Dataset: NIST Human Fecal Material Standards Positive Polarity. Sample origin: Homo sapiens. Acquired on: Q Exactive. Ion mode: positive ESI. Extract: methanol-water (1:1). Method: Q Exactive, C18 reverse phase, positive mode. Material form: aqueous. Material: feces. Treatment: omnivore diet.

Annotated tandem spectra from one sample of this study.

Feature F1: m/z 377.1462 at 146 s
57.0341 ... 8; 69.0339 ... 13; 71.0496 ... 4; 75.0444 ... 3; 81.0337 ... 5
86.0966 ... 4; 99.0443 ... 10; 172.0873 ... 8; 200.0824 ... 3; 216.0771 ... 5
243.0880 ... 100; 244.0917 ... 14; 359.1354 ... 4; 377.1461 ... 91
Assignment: [M+H]+, C17H20N4O6, c1(=O)[nH]c(=O)nc2n(CC(O)C(O)C(O)CO)c3cc(C)c(C)cc3nc1-2, Riboflavin [level 2]. (Organoheterocyclic compounds > Pteridines and derivatives).
Assigned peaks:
  57.0341 = C3H5O+
  69.0339 = C4H5O+
  71.0496 = C4H7O+
  75.0444 = C3H7O2+
  81.0337 = C5H5O+
  99.0443 = C5H7O2+
  172.0873 = C10H10N3+
  200.0824 = C11H10N3O+
  216.0771 = C11H10N3O2+
  243.0880 = C12H11N4O2+ from *n1c2nc(=O)[nH]c(=O)c-2nc2cc(C)c(C)cc21
  359.1354 = C17H19N4O5+ (H2O lost)
  377.1461 = precursor

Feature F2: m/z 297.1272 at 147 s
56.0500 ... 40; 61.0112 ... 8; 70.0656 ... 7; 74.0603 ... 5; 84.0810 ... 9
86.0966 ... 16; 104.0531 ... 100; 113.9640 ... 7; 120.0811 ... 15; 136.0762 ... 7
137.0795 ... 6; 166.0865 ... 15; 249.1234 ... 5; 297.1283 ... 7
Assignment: Tentative: H-Met-Phe-OH (C14H20N2O3S, [M+H]+), CSCCC(N)C(=O)NC(Cc1ccccc1)C(=O)O, or a close isomer. Belongs to Carboxylic acids and derivatives.
Assigned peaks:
  56.0500 = C3H6N+
  61.0112 = C2H5S+
  70.0656 = C4H8N+
  74.0603 = C3H8NO+
  84.0810 = C5H10N+
  86.0966 = C5H12N+
  104.0531 = C4H10NS+
  120.0811 = C8H10N+
  166.0865 = C9H12NO2+
  249.1234 = C13H17N2O3+ (CH4S lost)
  297.1283 = precursor

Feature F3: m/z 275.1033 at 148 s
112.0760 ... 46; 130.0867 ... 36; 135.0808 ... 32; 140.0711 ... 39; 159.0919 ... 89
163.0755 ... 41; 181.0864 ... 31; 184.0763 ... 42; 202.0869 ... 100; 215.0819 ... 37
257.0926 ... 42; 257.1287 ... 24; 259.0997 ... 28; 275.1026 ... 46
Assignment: Formula C14H14N2O4 ([M+H]+), rings plus double bonds: 9. No structure assigned.
Assigned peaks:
  112.0760 = C6H10NO+
  135.0808 = C9H11O+
  140.0711 = C7H10NO2+
  159.0919 = C10H11N2+
  163.0755 = C10H11O2+
  181.0864 = C10H13O3+ (C4H2N2O lost)
  184.0763 = C12H10NO+ (C2H5NO3 lost)
  202.0869 = C12H12NO2+ (C2H3NO2 lost)
  215.0819 = C12H11N2O2+ (C2H4O2 lost)
  257.0926 = C14H13N2O3+ (H2O lost)
  275.1026 = precursor

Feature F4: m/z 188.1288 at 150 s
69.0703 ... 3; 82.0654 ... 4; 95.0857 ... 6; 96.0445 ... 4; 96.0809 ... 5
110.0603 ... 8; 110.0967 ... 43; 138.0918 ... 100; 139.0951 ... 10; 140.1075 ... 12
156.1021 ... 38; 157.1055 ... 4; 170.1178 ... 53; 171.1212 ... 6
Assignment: Likely formula C9H17NO3 ([M+H]+, ion C9H18NO3+).
Assigned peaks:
  82.0654 = C5H8N+
  95.0857 = C7H11+ (C2H7NO3 lost)
  96.0445 = C5H6NO+ (C4H12O2 lost)
  96.0809 = C6H10N+ (C3H8O3 lost)
  110.0603 = C6H8NO+ (C3H10O2 lost)
  110.0967 = C7H12N+ (C2H6O3 lost)
  138.0918 = C8H12NO+ (CH6O2 lost)
  140.1075 = C8H14NO+ (CH4O2 lost)
  156.1021 = C8H14NO2+ (CH4O lost)
  170.1178 = C9H16NO2+ (H2O lost)

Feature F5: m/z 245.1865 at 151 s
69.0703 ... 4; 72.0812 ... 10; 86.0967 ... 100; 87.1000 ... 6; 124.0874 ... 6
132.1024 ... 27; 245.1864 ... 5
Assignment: H-Leu-Ile-OH, C12H24N2O3, [M+H]+, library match (level 2). SMILES CCC(C)C(NC(=O)C(N)CC(C)C)C(=O)O A positional isomer or stereoisomer could give the same spectrum.
Assigned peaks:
  69.0703 = C5H9+
  72.0812 = C4H10N+
  86.0967 = C5H12N+
  132.1024 = C6H14NO2+
  245.1864 = precursor

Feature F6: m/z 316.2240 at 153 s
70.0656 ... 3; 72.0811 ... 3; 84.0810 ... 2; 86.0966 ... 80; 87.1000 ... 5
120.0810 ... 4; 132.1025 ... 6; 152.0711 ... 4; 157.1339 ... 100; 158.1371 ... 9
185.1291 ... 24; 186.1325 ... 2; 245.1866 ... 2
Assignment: Likely formula C15H29N3O4 ([M+H]+, ion C15H30N3O4+).
Ranked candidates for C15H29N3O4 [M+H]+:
  0.08 Ala-Ile-Ile, CCC(C)C(NC(=O)C(NC(=O)C(C)N)C(C)CC)C(=O)O
  0.06 Ala-Ile-Leu, CCC(C)C(NC(=O)C(C)N)C(=O)NC(CC(C)C)C(=O)O
  0.05 Ala-Leu-Ile, CCC(C)C(NC(=O)C(CC(C)C)NC(=O)C(C)N)C(=O)O
  0.03 Ala-Leu-Leu, CC(C)CC(NC(=O)C(CC(C)C)NC(=O)C(C)N)C(=O)O
  0.78 something else
Assigned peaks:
  86.0966 = C5H12N+
  132.1025 = C6H14NO2+
  152.0711 = C8H10NO2+
  157.1339 = C8H17N2O+
  185.1291 = C9H17N2O2+

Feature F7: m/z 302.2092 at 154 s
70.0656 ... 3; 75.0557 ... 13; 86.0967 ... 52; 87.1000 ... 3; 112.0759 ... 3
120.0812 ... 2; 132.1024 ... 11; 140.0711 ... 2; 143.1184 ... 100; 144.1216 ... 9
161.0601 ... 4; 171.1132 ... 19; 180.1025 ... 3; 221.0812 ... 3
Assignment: Level 3: related to the [M+H]+ ion of ValylIsoleucine, CCC(C)C(NC(=O)C(N)C(C)C)C(=O)O, with +C3H5NO (+71.0371 Da). Likely C14H27N3O4, observed as [M+H]+. The formula is firmer than the structure.
Assigned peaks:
  70.0656 = C4H8N+
  86.0967 = C5H12N+
  132.1024 = C6H14NO2+
  143.1184 = C7H15N2O+

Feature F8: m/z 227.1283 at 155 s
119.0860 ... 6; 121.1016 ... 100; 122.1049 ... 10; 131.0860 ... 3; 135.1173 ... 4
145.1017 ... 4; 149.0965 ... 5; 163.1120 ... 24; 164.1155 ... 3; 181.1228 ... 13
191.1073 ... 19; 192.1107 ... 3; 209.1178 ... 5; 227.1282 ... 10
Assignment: The ion is C12H19O4+.
Assigned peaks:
  119.0860 = C9H11+
  121.1016 = C9H13+
  135.1173 = C10H15+ (C2H4O4 lost)
  149.0965 = C10H13O+ (C2H6O3 lost)
  163.1120 = C11H15O+ (CH2O2 + H2O lost)
  181.1228 = C11H17O2+ (CH2O2 lost)
  191.1073 = C12H15O2+ (2 H2O lost)
  209.1178 = C12H17O3+ (H2O lost)
  227.1282 = precursor

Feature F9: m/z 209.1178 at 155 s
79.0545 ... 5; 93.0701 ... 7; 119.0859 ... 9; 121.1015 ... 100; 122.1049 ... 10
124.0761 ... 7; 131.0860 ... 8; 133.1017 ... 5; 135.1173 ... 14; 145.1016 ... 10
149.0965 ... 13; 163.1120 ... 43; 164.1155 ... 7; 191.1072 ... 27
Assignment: The ion is C12H17O3+.
Assigned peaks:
  79.0545 = C6H7+
  93.0701 = C7H9+
  119.0859 = C9H11+ (C3H6O3 lost)
  121.1015 = C9H13+ (C3H4O3 lost)
  131.0860 = C10H11+ (C2H6O3 lost)
  133.1017 = C10H13+ (C2H4O3 lost)
  135.1173 = C10H15+ (C2H2O3 lost)
  145.1016 = C11H13+ (CH2O2 + H2O lost)
  149.0965 = C10H13O+ (C2H4O2 lost)
  163.1120 = C11H15O+ (CH2O2 lost)
  191.1072 = C12H15O2+ (H2O lost)

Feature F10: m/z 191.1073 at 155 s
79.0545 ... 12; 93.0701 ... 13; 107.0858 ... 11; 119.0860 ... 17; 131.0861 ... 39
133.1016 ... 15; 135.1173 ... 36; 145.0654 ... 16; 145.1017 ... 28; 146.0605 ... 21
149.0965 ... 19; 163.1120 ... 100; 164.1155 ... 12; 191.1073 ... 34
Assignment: The ion is C12H15O2+.
Assigned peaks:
  79.0545 = C6H7+
  93.0701 = C7H9+ (C5H6O2 lost)
  107.0858 = C8H11+ (C4H4O2 lost)
  119.0860 = C9H11+ (C3H4O2 lost)
  131.0861 = C10H11+ (C2H4O2 lost)
  133.1016 = C10H13+ (C2H2O2 lost)
  135.1173 = C10H15+ (C2O2 lost)
  145.0654 = C10H9O+ (C2H6O lost)
  145.1017 = C11H13+ (CH2O2 lost)
  149.0965 = C10H13O+ (C2H2O lost)
  163.1120 = C11H15O+ (CO lost)
  191.1073 = precursor

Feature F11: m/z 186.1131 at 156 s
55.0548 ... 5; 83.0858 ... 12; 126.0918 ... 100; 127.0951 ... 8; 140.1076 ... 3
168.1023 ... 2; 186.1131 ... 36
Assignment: The ion is C9H16NO3+.
Assigned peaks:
  55.0548 = C4H7+
  83.0858 = C6H11+
  126.0918 = C7H12NO+ (C2H4O2 lost)
  186.1131 = precursor

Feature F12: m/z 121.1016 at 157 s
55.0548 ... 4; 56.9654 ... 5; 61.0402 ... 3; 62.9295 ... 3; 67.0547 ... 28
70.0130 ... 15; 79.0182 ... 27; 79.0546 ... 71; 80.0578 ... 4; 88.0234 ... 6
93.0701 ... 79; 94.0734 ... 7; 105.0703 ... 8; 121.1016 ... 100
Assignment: The ion is C9H13+.
Assigned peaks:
  55.0548 = C4H7+ (C5H6 lost)
  67.0547 = C5H7+ (C4H6 lost)
  79.0546 = C6H7+ (C3H6 lost)
  93.0701 = C7H9+ (C2H4 lost)
  105.0703 = C8H9+ (CH4 lost)
  121.1016 = precursor

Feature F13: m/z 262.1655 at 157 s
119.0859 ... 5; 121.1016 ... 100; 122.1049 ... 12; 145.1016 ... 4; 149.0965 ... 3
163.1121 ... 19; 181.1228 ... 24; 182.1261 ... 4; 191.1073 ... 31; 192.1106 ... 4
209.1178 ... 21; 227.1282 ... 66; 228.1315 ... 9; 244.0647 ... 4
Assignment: Likely formula C12H20O5 ([M+NH4]+, ion C12H24NO5+).
Assigned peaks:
  119.0859 = C9H11+
  121.1016 = C9H13+
  163.1121 = C11H15O+ (CH9NO4 lost)
  181.1228 = C11H17O2+ (CH7NO3 lost)
  191.1073 = C12H15O2+ (H9NO3 lost)
  209.1178 = C12H17O3+ (2 H2O + NH3 lost)
  227.1282 = C12H19O4+ (H2O + NH3 lost)

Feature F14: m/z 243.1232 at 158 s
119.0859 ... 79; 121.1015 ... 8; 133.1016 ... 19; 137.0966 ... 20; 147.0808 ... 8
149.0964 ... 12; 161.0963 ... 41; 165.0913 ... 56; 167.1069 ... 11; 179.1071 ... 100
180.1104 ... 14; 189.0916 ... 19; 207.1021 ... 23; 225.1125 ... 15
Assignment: Likely formula C12H18O5 ([M+H]+, ion C12H19O5+).
Assigned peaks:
  119.0859 = C9H11+
  121.1015 = C9H13+
  133.1016 = C10H13+
  137.0966 = C9H13O+
  147.0808 = C10H11O+ (C2H8O4 lost)
  149.0964 = C10H13O+ (C2H6O4 lost)
  161.0963 = C11H13O+ (CH6O4 lost)
  165.0913 = C10H13O2+ (C2H6O3 lost)
  167.1069 = C10H15O2+ (C2H4O3 lost)
  179.1071 = C11H15O2+ (CH2O2 + H2O lost)
  189.0916 = C12H13O2+ (3 H2O lost)
  207.1021 = C12H15O3+ (2 H2O lost)
  225.1125 = C12H17O4+ (H2O lost)

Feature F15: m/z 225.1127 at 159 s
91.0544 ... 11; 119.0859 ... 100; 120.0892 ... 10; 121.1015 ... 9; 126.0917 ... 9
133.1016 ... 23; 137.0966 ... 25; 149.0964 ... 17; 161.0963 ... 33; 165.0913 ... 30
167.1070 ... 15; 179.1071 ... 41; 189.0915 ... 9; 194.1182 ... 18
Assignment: The ion is C12H17O4+.
Assigned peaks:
  91.0544 = C7H7+
  119.0859 = C9H11+
  121.1015 = C9H13+
  133.1016 = C10H13+ (C2H4O4 lost)
  137.0966 = C9H13O+ (C3H4O3 lost)
  149.0964 = C10H13O+ (C2H4O3 lost)
  161.0963 = C11H13O+ (CH2O2 + H2O lost)
  165.0913 = C10H13O2+ (C2H4O2 lost)
  167.1070 = C10H15O2+ (C2H2O2 lost)
  179.1071 = C11H15O2+ (CH2O2 lost)
  189.0915 = C12H13O2+ (2 H2O lost)

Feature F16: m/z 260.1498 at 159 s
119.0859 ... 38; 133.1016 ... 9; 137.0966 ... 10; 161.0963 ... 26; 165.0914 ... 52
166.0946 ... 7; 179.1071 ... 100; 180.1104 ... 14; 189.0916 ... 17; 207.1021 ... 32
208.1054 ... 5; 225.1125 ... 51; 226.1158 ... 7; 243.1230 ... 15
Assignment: The ion is C12H22NO5+.
Assigned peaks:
  119.0859 = C9H11+
  133.1016 = C10H13+
  137.0966 = C9H13O+
  161.0963 = C11H13O+ (CH9NO4 lost)
  165.0914 = C10H13O2+ (C2H9NO3 lost)
  179.1071 = C11H15O2+ (CH7NO3 lost)
  189.0916 = C12H13O2+ (H9NO3 lost)
  207.1021 = C12H15O3+ (2 H2O + NH3 lost)
  225.1125 = C12H17O4+ (H2O + NH3 lost)
  243.1230 = C12H19O5+ (NH3 lost)

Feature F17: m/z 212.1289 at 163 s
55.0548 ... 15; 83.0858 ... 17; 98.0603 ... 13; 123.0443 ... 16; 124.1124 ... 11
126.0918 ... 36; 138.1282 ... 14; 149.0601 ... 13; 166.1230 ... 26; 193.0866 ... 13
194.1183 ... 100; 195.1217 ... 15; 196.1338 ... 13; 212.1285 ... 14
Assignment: The ion is C11H18NO3+.
Assigned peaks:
  55.0548 = C4H7+
  83.0858 = C6H11+
  98.0603 = C5H8NO+
  123.0443 = C7H7O2+ (C4H11NO lost)
  124.1124 = C8H14N+ (C3H4O3 lost)
  126.0918 = C7H12NO+ (C4H6O2 lost)
  138.1282 = C9H16N+ (C2H2O3 lost)
  149.0601 = C9H9O2+ (C2H9NO lost)
  166.1230 = C10H16NO+ (CH2O2 lost)
  194.1183 = C11H16NO2+ (H2O lost)
  212.1285 = precursor

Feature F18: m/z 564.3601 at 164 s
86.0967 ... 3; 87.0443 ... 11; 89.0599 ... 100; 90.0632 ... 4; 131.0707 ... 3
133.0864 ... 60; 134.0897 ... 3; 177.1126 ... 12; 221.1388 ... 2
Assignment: [M+NH4]+ of dodecaethylene glycol (C24H50O13); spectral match. OCCOCCOCCOCCOCCOCCOCCOCCOCCOCCOCCOCCO. Class: Organic oxygen compounds / Organooxygen compounds.
Assigned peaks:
  87.0443 = C4H7O2+
  89.0599 = C4H9O2+ from *CCOCCO
  131.0707 = C6H11O3+
  133.0864 = C6H13O3+ from *CCOCCOCCO
  177.1126 = C8H17O4+ from *CCOCCOCCOCCO
  221.1388 = C10H21O5+ from *CCOCCOCCOCCOCCO

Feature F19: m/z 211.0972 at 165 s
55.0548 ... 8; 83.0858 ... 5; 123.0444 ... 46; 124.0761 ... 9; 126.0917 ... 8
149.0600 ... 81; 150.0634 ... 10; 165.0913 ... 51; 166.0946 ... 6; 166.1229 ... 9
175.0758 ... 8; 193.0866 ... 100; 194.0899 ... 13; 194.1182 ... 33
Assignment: Likely formula C11H14O4 ([M+H]+, ion C11H15O4+).
Ranked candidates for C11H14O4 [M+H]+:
  0.42 O=C(O)CCCCc1cc(O)cc(O)c1
  0.08 5-34DiHydroxyPhenylValeric acid, O=C(O)CCCCc1ccc(O)c(O)c1
  0.50 something else
Assigned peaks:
  55.0548 = C4H7+
  83.0858 = C6H11+
  123.0444 = C7H7O2+ (C4H8O2 lost)
  149.0600 = C9H9O2+ (C2H6O2 lost)
  165.0913 = C10H13O2+ (CH2O2 lost)
  175.0758 = C11H11O2+ (2 H2O lost)
  193.0866 = C11H13O3+ (H2O lost)

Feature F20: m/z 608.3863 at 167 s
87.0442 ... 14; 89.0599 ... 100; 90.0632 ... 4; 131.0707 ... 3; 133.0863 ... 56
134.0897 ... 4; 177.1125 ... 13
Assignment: [M+NH4]+ of C26H54O14. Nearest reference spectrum HO-PEG13-OH, OCCOCCOCCOCCOCCOCCOCCOCCOCCOCCOCCOCCOCCO; the fit is partial, so an isomer is as likely.
Assigned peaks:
  87.0442 = C4H7O2+
  89.0599 = C4H9O2+
  133.0863 = C6H13O3+
  177.1125 = C8H17O4+

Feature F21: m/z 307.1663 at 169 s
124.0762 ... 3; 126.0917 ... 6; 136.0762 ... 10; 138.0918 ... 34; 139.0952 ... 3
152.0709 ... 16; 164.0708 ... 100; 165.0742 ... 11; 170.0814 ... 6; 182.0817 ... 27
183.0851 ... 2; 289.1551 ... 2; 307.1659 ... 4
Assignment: The ion is C16H23N2O4+.
Assigned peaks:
  126.0917 = C7H12NO+
  136.0762 = C8H10NO+
  138.0918 = C8H12NO+
  152.0709 = C8H10NO2+
  164.0708 = C9H10NO2+
  170.0814 = C8H12NO3+
  182.0817 = C9H12NO3+
  307.1659 = precursor

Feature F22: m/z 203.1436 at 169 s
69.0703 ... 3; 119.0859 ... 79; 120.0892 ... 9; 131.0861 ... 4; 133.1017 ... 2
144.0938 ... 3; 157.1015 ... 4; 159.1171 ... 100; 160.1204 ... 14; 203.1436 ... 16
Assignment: The ion is C14H19O+.
Assigned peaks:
  119.0859 = C9H11+ (C5H8O lost)
  157.1015 = C12H13+ (C2H6O lost)
  159.1171 = C12H15+ (C2H4O lost)
  203.1436 = precursor

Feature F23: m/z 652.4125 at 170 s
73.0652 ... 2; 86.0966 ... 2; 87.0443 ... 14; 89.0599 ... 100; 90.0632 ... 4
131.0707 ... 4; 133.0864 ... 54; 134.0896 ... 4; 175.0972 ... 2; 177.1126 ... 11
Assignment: C28H58O15, [M+NH4]+: HO-PEG14-OH or an isomer (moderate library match). C(COCCOCCOCCOCCOCCOCCOCCO)OCCOCCOCCOCCOCCOCCO.
Assigned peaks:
  73.0652 = C4H9O+
  87.0443 = C4H7O2+
  89.0599 = C4H9O2+
  131.0707 = C6H11O3+
  133.0864 = C6H13O3+
  175.0972 = C8H15O4+
  177.1126 = C8H17O4+

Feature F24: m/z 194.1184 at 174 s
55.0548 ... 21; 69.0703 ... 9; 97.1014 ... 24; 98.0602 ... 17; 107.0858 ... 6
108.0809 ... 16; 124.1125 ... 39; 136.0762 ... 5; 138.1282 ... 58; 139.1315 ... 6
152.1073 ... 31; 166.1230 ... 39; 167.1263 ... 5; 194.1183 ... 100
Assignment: The ion is C11H16NO2+.
Assigned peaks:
  55.0548 = C4H7+
  69.0703 = C5H9+
  97.1014 = C7H13+ (C4H3NO2 lost)
  98.0602 = C5H8NO+ (C6H8O lost)
  107.0858 = C8H11+ (C3H5NO2 lost)
  108.0809 = C7H10N+ (C4H6O2 lost)
  124.1125 = C8H14N+ (C3H2O2 lost)
  136.0762 = C8H10NO+ (C3H6O lost)
  138.1282 = C9H16N+ (C2O2 lost)
  152.1073 = C9H14NO+ (C2H2O lost)
  166.1230 = C10H16NO+ (CO lost)
  194.1183 = precursor

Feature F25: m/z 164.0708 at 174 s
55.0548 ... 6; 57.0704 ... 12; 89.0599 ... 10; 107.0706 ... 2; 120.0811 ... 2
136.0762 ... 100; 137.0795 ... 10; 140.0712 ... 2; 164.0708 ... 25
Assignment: The ion is C9H10NO2+.
Assigned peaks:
  55.0548 = C4H7+
  136.0762 = C8H10NO+ (CO lost)
  164.0708 = precursor

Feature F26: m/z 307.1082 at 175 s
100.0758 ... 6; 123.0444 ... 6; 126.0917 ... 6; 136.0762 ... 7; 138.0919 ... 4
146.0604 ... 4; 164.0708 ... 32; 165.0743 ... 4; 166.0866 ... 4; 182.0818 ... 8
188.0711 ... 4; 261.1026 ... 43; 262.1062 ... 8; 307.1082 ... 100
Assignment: Ion formula probably C18H15N2O3+.
Assigned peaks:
  123.0444 = C7H7O2+
  136.0762 = C8H10NO+
  146.0604 = C9H8NO+
  164.0708 = C9H10NO2+
  188.0711 = C11H10NO2+
  261.1026 = C17H13N2O+ (CH2O2 lost)
  307.1082 = precursor

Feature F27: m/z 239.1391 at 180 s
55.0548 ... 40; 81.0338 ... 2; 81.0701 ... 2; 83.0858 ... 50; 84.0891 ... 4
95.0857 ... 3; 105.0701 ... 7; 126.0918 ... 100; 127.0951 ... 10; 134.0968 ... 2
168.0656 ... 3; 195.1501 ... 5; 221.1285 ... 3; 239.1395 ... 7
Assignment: The ion is C12H19N2O3+.
Assigned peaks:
  55.0548 = C4H7+
  83.0858 = C6H11+
  105.0701 = C8H9+
  126.0918 = C7H12NO+
  195.1501 = C11H19N2O+ (CO2 lost)
  239.1395 = precursor

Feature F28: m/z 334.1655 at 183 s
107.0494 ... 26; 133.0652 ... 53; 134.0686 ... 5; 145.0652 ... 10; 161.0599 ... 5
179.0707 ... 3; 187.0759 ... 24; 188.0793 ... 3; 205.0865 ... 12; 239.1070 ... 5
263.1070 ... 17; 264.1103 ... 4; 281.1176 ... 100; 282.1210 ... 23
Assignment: Likely formula C18H20O5 ([M+NH4]+, ion C18H24NO5+).
Assigned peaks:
  107.0494 = C7H7O+
  133.0652 = C9H9O+
  145.0652 = C10H9O+
  161.0599 = C10H9O2+
  187.0759 = C12H11O2+
  205.0865 = C12H13O3+
  239.1070 = C16H15O2+ (C2H9NO3 lost)
  263.1070 = C18H15O2+ (H9NO3 lost)
  281.1176 = C18H17O3+ (2 H2O + NH3 lost)

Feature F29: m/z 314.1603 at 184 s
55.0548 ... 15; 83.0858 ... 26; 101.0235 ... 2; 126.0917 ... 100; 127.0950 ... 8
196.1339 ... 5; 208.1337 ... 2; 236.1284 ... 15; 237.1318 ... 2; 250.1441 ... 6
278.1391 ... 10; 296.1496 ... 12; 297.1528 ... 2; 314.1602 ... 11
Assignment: The ion is C15H24NO6+. Class: Carboxylic acids and derivatives.
Assigned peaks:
  55.0548 = C4H7+
  83.0858 = C6H11+
  126.0917 = C7H12NO+
  196.1339 = C11H18NO2+
  236.1284 = C13H18NO3+ (C2H6O3 lost)
  250.1441 = C14H20NO3+ (CH2O2 + H2O lost)
  278.1391 = C15H20NO4+ (2 H2O lost)
  296.1496 = C15H22NO5+ (H2O lost)
  314.1602 = precursor

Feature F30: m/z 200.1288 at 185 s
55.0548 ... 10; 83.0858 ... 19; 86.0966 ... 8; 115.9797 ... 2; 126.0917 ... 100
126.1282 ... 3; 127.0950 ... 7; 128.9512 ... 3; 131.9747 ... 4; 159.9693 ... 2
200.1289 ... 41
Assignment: Likely formula C10H17NO3 ([M+H]+, ion C10H18NO3+).
Assigned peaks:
  55.0548 = C4H7+
  83.0858 = C6H11+
  86.0966 = C5H12N+
  126.0917 = C7H12NO+ (C3H6O2 lost)
  200.1289 = precursor

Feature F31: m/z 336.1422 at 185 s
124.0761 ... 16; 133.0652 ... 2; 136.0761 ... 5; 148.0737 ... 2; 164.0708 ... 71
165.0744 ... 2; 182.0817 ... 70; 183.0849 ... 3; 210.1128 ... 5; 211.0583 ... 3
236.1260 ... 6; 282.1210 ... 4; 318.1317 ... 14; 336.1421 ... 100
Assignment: The ion is C15H23NNaO6+. This ion alone may not settle the call.
Assigned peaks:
  124.0761 = C7H10NO+
  136.0761 = C8H10NO+
  164.0708 = C9H10NO2+
  182.0817 = C9H12NO3+
  210.1128 = C11H16NO3+
  236.1260 = C11H19NNaO3+
  318.1317 = C15H21NNaO5+ (H2O lost)
  336.1421 = precursor

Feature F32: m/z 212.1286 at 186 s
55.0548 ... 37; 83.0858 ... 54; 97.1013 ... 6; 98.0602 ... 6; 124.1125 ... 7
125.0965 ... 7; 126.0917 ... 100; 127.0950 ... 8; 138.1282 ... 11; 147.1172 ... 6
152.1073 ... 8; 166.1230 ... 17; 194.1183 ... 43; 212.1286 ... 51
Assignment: Likely formula C11H17NO3 ([M+H]+, ion C11H18NO3+).
Assigned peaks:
  55.0548 = C4H7+
  83.0858 = C6H11+
  97.1013 = C7H13+
  98.0602 = C5H8NO+
  124.1125 = C8H14N+ (C3H4O3 lost)
  125.0965 = C8H13O+ (C3H5NO2 lost)
  126.0917 = C7H12NO+ (C4H6O2 lost)
  138.1282 = C9H16N+ (C2H2O3 lost)
  152.1073 = C9H14NO+ (C2H4O2 lost)
  166.1230 = C10H16NO+ (CH2O2 lost)
  194.1183 = C11H16NO2+ (H2O lost)
  212.1286 = precursor

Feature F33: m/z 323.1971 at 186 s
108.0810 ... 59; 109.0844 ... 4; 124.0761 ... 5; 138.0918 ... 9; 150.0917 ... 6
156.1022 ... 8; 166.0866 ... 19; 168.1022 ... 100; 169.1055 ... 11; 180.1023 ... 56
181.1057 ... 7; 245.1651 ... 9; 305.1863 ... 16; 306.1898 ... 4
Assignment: Ion formula probably C17H27N2O4+.
Assigned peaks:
  108.0810 = C7H10N+
  124.0761 = C7H10NO+
  138.0918 = C8H12NO+
  150.0917 = C9H12NO+
  156.1022 = C8H14NO2+
  166.0866 = C9H12NO2+
  168.1022 = C9H14NO2+
  180.1023 = C10H14NO2+
  245.1651 = C15H21N2O+ (C2H6O3 lost)
  305.1863 = C17H25N2O3+ (H2O lost)
